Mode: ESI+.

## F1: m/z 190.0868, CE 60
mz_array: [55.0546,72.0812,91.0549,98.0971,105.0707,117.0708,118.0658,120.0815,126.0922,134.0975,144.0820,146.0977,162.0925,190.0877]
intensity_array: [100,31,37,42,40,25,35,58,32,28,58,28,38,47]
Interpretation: Composition C11H12NO2+; not identified further.
Peaks:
55.0546: C4H7+
91.0549: C7H7+ loss of C4H5NO2
105.0707: C8H9+ loss of C3H3NO2
117.0708: C9H9+ loss of C2H3NO2
118.0658: C8H8N+ loss of C3H4O2
120.0815: C8H10N+ loss of C3H2O2
134.0975: C9H12N+ loss of C2O2
144.0820: C10H10N+ loss of CH2O2
146.0977: C10H12N+ loss of CO2
162.0925: C10H12NO+ loss of CO
190.0877: C11H12NO2+ (precursor)

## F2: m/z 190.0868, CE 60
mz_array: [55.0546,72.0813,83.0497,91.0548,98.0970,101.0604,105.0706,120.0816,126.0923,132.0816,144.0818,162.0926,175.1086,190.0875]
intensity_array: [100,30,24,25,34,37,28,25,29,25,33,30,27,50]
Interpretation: Composition C11H12NO2+; not identified further.
Peaks:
55.0546: C4H7+
83.0497: C5H7O+
91.0548: C7H7+ loss of C4H5NO2
101.0604: C5H9O2+ loss of C6H3N
105.0706: C8H9+ loss of C3H3NO2
120.0816: C8H10N+ loss of C3H2O2
132.0816: C9H10N+ loss of C2H2O2
144.0818: C10H10N+ loss of CH2O2
162.0926: C10H12NO+ loss of CO
190.0875: C11H12NO2+ (precursor)

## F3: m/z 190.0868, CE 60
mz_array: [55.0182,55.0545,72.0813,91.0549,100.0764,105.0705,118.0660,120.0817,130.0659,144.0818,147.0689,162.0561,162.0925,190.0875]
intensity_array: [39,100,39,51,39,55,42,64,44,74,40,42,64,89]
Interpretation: Composition C11H12NO2+; not identified further.
Peaks:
55.0182: C3H3O+
55.0545: C4H7+
91.0549: C7H7+ loss of C4H5NO2
105.0705: C8H9+ loss of C3H3NO2
118.0660: C8H8N+ loss of C3H4O2
120.0817: C8H10N+ loss of C3H2O2
130.0659: C9H8N+ loss of C2H4O2
144.0818: C10H10N+ loss of CH2O2
147.0689: C9H9NO+•
162.0561: C9H8NO2+ loss of C2H4
162.0925: C10H12NO+ loss of CO
190.0875: C11H12NO2+ (precursor)

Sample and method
MS platform: Thermo Orbitrap Exploris 480
Sample: extract: 50% methanol, C18 solid phase extraction; clinical group: healthy control; material: feces; condition: Control; sample source: Fecal sample; chromatography: Reversed phase; CORTECS UPLC T3 (50 x 2.1mm, 1.6um)
Title: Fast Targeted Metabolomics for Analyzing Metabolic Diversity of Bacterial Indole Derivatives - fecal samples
